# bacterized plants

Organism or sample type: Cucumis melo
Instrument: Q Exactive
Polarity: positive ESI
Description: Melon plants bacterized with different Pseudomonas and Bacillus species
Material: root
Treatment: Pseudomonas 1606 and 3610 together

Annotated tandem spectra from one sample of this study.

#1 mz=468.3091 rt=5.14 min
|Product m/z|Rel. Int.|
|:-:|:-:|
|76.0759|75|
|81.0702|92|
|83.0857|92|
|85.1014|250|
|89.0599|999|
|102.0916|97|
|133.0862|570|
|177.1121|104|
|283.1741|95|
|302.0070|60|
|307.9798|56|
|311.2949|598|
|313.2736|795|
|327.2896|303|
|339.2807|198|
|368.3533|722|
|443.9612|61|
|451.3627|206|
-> LPE 17:0, C22H46NO7P, [M+H]+; lysophosphatidylethanolamine by its class-specific fragments.
Peak formulas, by exact mass: 327.2896: C20H39O3+; 313.2736: C19H37O3+; 311.2949: C20H39O2+; 177.1121: C8H17O4+; 133.0862: C6H13O3+; 102.0916: C5H12NO+; 89.0599: C4H9O2+; 85.1014: C6H13+; 83.0857: C6H11+; 81.0702: C6H9+; 76.0759: C3H10NO+

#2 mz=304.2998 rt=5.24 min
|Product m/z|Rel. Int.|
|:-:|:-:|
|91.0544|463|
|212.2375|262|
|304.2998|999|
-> Benzododecinium, CCCCCCCCCCCC[N+](C)(C)Cc1ccccc1 or a close isomer (C21H38N, [M]+). Class: Benzene and substituted derivatives.
Ranked candidates for C21H38N [M]+: Benzododecinium, CCCCCCCCCCCC[N+](C)(C)Cc1ccccc1 (97%); other (3%)
Peak formulas, by exact mass: 304.2998: precursor; 212.2375: C14H30N+ loss of C7H8; 91.0544: C7H7+

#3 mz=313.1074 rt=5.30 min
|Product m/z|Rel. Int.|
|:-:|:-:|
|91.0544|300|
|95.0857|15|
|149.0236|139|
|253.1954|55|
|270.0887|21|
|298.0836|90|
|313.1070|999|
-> C18H17O5+; most likely C18H16O5 as [M+H]+. No structure assigned.
Peak formulas, by exact mass: 313.1070: precursor; 298.0836: C17H14O5+•; 149.0236: C8H5O3+; 95.0857: C7H11+; 91.0544: C7H7+

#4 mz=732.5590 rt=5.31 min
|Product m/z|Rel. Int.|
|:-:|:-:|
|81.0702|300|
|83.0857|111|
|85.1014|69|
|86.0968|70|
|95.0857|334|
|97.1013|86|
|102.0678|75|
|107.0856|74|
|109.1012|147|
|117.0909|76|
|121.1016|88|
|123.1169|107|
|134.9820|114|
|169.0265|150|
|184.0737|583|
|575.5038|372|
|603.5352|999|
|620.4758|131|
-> phosphatidylcholine; PC 32:1; C40H78NO8P; [M+H]+.
Peak formulas, by exact mass: 603.5352: C39H71O4+; 575.5038: C37H67O4+; 184.0737: C5H15NO4P+; 169.0265: C4H10O5P+; 123.1169: C9H15+; 121.1016: C9H13+; 117.0909: C6H13O2+; 109.1012: C8H13+; 107.0856: C8H11+; 97.1013: C7H13+; 95.0857: C7H11+; 86.0968: C5H12N+; 85.1014: C6H13+; 83.0857: C6H11+; 81.0702: C6H9+

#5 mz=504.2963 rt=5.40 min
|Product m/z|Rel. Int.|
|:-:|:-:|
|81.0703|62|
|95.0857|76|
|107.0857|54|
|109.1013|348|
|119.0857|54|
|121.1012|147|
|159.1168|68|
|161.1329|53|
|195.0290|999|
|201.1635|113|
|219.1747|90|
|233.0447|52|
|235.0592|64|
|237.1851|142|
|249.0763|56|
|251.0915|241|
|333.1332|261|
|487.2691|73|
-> C28H42NO7+; most likely C28H38O7 as [M+NH4]+. No structure assigned.
Ranked candidates for C28H38O7 [M+NH4]+: Macrocarpal N, CC(=O)CCC1C(C2C(=O)CCC2(C)C(CC(C)C)c2c(O)c(C=O)c(O)c(C=O)c2O)C1(C)C (19%); other (81%)
Peak formulas, by exact mass: 487.2691: C28H39O7+ loss of NH3; 333.1332: C18H21O6+; 251.0915: C13H15O5+; 249.0763: C13H13O5+; 237.1851: C15H25O2+; 235.0592: C12H11O5+; 233.0447: C12H9O5+; 219.1747: C15H23O+; 201.1635: C15H21+; 195.0290: C9H7O5+; 161.1329: C12H17+; 159.1168: C12H15+; 121.1012: C9H13+; 119.0857: C9H11+; 109.1013: C8H13+; 107.0857: C8H11+; 95.0857: C7H11+; 81.0703: C6H9+
